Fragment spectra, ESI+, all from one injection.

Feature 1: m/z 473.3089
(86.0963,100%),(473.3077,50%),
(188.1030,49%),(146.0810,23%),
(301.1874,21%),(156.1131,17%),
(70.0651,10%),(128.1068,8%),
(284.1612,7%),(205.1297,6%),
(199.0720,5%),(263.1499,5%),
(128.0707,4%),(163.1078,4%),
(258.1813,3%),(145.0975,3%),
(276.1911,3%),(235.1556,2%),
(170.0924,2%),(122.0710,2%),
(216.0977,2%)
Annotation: C21H41N6O6+; most likely C21H40N6O6 as [M+H]+. No structure assigned. Eluted at 4.1 min.
Fragment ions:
  70.0651 = C4H8N+
  86.0963 = C5H12N+
  128.0707 = C6H10NO2+
  128.1068 = C7H14NO+
  146.0810 = C6H12NO3+
  156.1131 = C7H14N3O+
  188.1030 = C7H14N3O3+
  205.1297 = C7H17N4O3+
  263.1499 = C12H23O6+
  284.1612 = C13H22N3O4+
  301.1874 = C13H25N4O4+
  473.3077 = C21H41N6O6+ (precursor)

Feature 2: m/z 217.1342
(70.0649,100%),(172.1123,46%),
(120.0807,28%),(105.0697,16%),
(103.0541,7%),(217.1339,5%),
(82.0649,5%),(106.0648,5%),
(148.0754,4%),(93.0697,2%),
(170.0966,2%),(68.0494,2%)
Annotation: The ion is C13H17N2O+. May be an in-source fragment. Eluted at 4.2 min.
Fragment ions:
  70.0649 = C4H8N+
  82.0649 = C5H8N+
  103.0541 = C8H7+
  105.0697 = C8H9+
  106.0648 = C7H8N+
  120.0807 = C8H10N+ (C5H7NO lost)
  172.1123 = C12H14N+ (CH3NO lost)
  217.1339 = C13H17N2O+ (precursor)

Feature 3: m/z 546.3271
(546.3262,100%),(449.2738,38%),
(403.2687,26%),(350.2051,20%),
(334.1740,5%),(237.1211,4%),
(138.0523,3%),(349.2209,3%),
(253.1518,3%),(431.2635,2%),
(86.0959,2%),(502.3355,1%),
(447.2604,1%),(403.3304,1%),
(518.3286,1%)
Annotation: C26H45N5NaO6+; most likely C26H45N5O6 as [M+Na]+. No structure assigned. Likely class: Polypeptides. Eluted at 4.4 min.
Structure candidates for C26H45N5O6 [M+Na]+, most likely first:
  CCC(C)C(N)C(=O)NC(C(=O)N1CCCC1C(=O)NC(C(=O)N1CCCC1C(=O)O)C(C)C)C(C)C (in silico) (13%)
  CC(C)CC(NC(=O)C(N)C(C)C)C(=O)N1CCCC1C(=O)NC(C(=O)N1CCCC1C(=O)O)C(C)C (9%)
  CC(C)CC(N)C(=O)NC(C(=O)N1CCCC1C(=O)NC(C(=O)N1CCCC1C(=O)O)C(C)C)C(C)C (in silico) (5%)
  other (73%)
Fragment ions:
  86.0959 = C5H12N+
  138.0523 = C5H9NNaO2+
  237.1211 = C10H18N2NaO3+
  334.1740 = C15H25N3NaO4+
  349.2209 = C16H30N4NaO3+
  449.2738 = C21H38N4NaO5+ (C5H7NO lost)
  546.3262 = C26H45N5NaO6+ (precursor)

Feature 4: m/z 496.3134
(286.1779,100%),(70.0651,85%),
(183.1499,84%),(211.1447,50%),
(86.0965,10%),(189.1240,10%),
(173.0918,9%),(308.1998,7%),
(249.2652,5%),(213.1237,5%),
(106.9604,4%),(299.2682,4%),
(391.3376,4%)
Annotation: C24H42N5O6+; most likely C24H41N5O6 as [M+H]+. No structure assigned. Likely class: Polypeptides. Eluted at 4.2 min.
Fragment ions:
  70.0651 = C4H8N+
  86.0965 = C5H12N+
  173.0918 = C7H13N2O3+
  183.1499 = C10H19N2O+
  189.1240 = C8H17N2O3+
  211.1447 = C11H19N2O2+
  213.1237 = C10H17N2O3+
  308.1998 = C21H26NO+

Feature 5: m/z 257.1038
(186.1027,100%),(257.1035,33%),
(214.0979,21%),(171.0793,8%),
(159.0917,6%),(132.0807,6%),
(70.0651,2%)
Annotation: C13H13N4O2+; most likely C13H12N4O2 as [M+H]+. No structure assigned. Likely class: Pteridines and derivatives. Eluted at 4.1 min.
Structure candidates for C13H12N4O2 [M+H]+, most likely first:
  Lumiflavin, Cc1cc2nc3c(O)nc(=O)nc-3n(C)c2cc1C (60%)
  other (40%)
Fragment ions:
  132.0807 = C9H10N+
  159.0917 = C10H11N2+ (C3H2N2O2 lost)
  186.1027 = C11H12N3+ (C2HNO2 lost)
  214.0979 = C12H12N3O+ (HNCO lost)
  257.1035 = C13H13N4O2+ (precursor)

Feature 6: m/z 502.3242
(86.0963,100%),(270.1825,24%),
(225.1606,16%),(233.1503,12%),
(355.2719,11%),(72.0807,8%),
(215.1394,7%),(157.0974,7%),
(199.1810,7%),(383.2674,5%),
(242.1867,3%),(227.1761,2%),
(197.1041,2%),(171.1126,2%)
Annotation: C23H44N5O7+; most likely C23H43N5O7 as [M+H]+. No structure assigned. Eluted at 4.2 min.
Fragment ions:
  72.0807 = C4H10N+
  86.0963 = C5H12N+
  157.0974 = C7H13N2O2+
  199.1810 = C11H23N2O+
  215.1394 = C10H19N2O3+
  225.1606 = C12H21N2O2+
  233.1503 = C10H21N2O4+

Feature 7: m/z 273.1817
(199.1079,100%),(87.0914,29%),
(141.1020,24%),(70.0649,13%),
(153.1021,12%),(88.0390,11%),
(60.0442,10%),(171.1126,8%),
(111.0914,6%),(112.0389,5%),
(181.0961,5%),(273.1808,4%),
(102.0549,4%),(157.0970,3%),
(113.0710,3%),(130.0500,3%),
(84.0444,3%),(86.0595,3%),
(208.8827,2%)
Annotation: C13H25N2O4+; most likely C13H24N2O4 as [M+H]+. No structure assigned. Eluted at 4.3 min.
Fragment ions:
  60.0442 = C2H6NO+
  70.0649 = C4H8N+
  87.0914 = C4H11N2+
  88.0390 = C3H6NO2+
  111.0914 = C6H11N2+
  112.0389 = C5H6NO2+
  141.1020 = C7H13N2O+
  153.1021 = C8H13N2O+
  171.1126 = C8H15N2O2+
  199.1079 = C9H15N2O3+ (C4H10O lost)
  273.1808 = C13H25N2O4+ (precursor)

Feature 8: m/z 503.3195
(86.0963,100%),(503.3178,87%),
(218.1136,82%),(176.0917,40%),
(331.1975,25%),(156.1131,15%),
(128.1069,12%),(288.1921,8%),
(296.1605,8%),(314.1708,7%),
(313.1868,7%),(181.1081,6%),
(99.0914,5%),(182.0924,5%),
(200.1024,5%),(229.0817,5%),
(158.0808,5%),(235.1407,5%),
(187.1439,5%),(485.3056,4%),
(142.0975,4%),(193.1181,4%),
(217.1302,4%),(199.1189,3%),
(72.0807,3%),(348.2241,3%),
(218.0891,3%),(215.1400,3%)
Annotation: C22H43N6O7+; most likely C22H42N6O7 as [M+H]+. No structure assigned. Likely class: Carboxylic acids and derivatives. Eluted at 4.1 min.
Fragment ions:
  86.0963 = C5H12N+
  99.0914 = C5H11N2+
  128.1069 = C7H14NO+
  142.0975 = C6H12N3O+
  156.1131 = C7H14N3O+
  158.0808 = C7H12NO3+
  176.0917 = C7H14NO4+
  182.0924 = C8H12N3O2+
  187.1439 = C9H19N2O2+
  200.1024 = C8H14N3O3+
  218.1136 = C8H16N3O4+
  229.0817 = C9H13N2O5+
  235.1407 = C8H19N4O4+
  288.1921 = C13H26N3O4+
  296.1605 = C14H22N3O4+
  313.1868 = C14H25N4O4+
  314.1708 = C14H24N3O5+
  331.1975 = C14H27N4O5+
  503.3178 = C22H43N6O7+ (precursor)

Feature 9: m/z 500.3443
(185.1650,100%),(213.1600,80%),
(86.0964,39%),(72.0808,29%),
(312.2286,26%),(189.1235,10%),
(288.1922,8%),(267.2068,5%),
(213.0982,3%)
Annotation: C24H46N5O6+; most likely C24H45N5O6 as [M+H]+. No structure assigned. Eluted at 4.3 min.
Structure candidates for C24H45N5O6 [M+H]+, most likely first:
  CC(C)CC(N)C(=O)NC(C(=O)NC(C(=O)NC(CC(C)C)C(=O)NCC(=O)O)C(C)C)C(C)C (in silico) (6%)
  CCC(C)C(NC(=O)C(N)C(C)C)C(=O)NC(C(=O)NC(C(=O)NCC(=O)O)C(C)CC)C(C)C (4%)
  other (90%)
Fragment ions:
  72.0808 = C4H10N+
  86.0964 = C5H12N+
  185.1650 = C10H21N2O+
  189.1235 = C8H17N2O3+
  213.1600 = C11H21N2O2+
  267.2068 = C15H27N2O2+
  288.1922 = C13H26N3O4+
  312.2286 = C16H30N3O3+

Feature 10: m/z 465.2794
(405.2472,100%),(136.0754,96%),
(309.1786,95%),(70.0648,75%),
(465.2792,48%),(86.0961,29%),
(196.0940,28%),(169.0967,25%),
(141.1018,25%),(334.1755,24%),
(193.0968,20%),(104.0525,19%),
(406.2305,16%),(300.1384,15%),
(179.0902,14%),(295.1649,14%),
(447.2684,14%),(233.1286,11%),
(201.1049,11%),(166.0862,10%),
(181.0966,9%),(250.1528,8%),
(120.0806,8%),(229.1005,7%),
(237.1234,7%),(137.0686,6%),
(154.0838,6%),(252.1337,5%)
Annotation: C20H38N6NaO5+; most likely C20H38N6O5 as [M+Na]+. No structure assigned. Likely class: Carboxylic acids and derivatives. This ion alone may not settle the call. Eluted at 4.3 min.
Fragment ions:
  70.0648 = C4H8N+
  86.0961 = C5H12N+
  120.0806 = C8H10N+
  136.0754 = C8H10NO+
  137.0686 = C5H10N2NaO+
  141.1018 = C7H13N2O+
  154.0838 = C6H13NNaO2+
  166.0862 = C9H12NO2+
  169.0967 = C8H13N2O2+
  179.0902 = C6H12N4NaO+
  181.0966 = C9H13N2O2+
  193.0968 = C10H13N2O2+
  196.0940 = C8H15NNaO3+
  233.1286 = C13H17N2O2+
  237.1234 = C12H17N2O3+
  250.1528 = C11H21N3NaO2+
  252.1337 = C12H18N3O3+
  295.1649 = C15H23N2O4+
  309.1786 = C14H26N2NaO4+
  334.1755 = C17H24N3O4+
  405.2472 = C19H34N4NaO4+ (CH4N2O lost)
  406.2305 = C19H33N3NaO5+ (CH5N3 lost)
  447.2684 = C20H36N6NaO4+ (H2O lost)
  465.2792 = C20H38N6NaO5+ (precursor)

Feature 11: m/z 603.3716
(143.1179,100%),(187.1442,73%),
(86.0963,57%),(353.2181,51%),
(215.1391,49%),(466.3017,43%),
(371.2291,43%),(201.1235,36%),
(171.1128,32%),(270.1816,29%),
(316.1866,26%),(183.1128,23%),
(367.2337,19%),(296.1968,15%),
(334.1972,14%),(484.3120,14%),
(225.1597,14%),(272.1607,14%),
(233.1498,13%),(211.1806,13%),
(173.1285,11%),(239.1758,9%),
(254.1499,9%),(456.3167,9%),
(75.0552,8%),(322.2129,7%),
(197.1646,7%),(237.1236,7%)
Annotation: C27H51N6O9+; most likely C27H50N6O9 as [M+H]+. No structure assigned. Likely class: Carboxylic acids and derivatives. Eluted at 4.2 min.
Fragment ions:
  75.0552 = C2H7N2O+
  86.0963 = C5H12N+
  143.1179 = C7H15N2O+
  171.1128 = C8H15N2O2+
  173.1285 = C8H17N2O2+
  183.1128 = C9H15N2O2+
  187.1442 = C9H19N2O2+
  197.1646 = C11H21N2O+
  201.1235 = C9H17N2O3+
  211.1806 = C12H23N2O+
  215.1391 = C10H19N2O3+
  225.1597 = C12H21N2O2+
  233.1498 = C10H21N2O4+
  237.1236 = C12H17N2O3+
  239.1758 = C13H23N2O2+
  254.1499 = C12H20N3O3+
  270.1816 = C13H24N3O3+
  272.1607 = C12H22N3O4+
  296.1968 = C15H26N3O3+
  316.1866 = C14H26N3O5+
  322.2129 = C17H28N3O3+
  334.1972 = C14H28N3O6+
  484.3120 = C23H42N5O6+

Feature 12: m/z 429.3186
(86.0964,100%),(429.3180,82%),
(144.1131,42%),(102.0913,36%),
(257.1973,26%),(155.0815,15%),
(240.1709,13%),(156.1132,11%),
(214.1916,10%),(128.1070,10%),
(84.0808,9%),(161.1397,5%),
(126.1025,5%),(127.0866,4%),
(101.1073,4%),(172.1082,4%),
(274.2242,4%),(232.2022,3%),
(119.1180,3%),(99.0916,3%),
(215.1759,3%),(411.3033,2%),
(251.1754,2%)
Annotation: C20H41N6O4+; most likely C20H40N6O4 as [M+H]+. No structure assigned. Likely class: Carboxylic acids and derivatives. Eluted at 4.2 min.
Structure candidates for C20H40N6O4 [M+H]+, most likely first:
  Acetyl-leucyl-leucyl-argininol, CC(=O)NC(CC(C)C)C(=O)NC(CC(C)C)C(=O)NC(CO)CCCNC(=N)N (19%)
  Acetyl-leucyl-isoleucyl-argininol, CCC(C)C(NC(=O)C(CC(C)C)NC(C)=O)C(=O)NC(CO)CCCNC(=N)N (10%)
  other (71%)
Fragment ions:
  84.0808 = C5H10N+
  86.0964 = C5H12N+
  102.0913 = C5H12NO+
  126.1025 = C6H12N3+
  128.1070 = C7H14NO+
  144.1131 = C6H14N3O+
  155.0815 = C7H11N2O2+
  156.1132 = C7H14N3O+
  161.1397 = C6H17N4O+
  214.1916 = C11H24N3O+
  240.1709 = C12H22N3O2+
  257.1973 = C12H25N4O2+
  429.3180 = C20H41N6O4+ (precursor)

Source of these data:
Organism or sample type: Burkholderia
Instrument: Orbitrap ID-X
Preparation in this study: Culture extracts made by butanol extraction, XAD resin adsorption or methanol pellet extraction; non-targeted LC-MS/MS on an Orbitrap ID-X.
Method: Orbitrap ID-X LC-MS/MS
Medium: M20
Extract: butanol
Project: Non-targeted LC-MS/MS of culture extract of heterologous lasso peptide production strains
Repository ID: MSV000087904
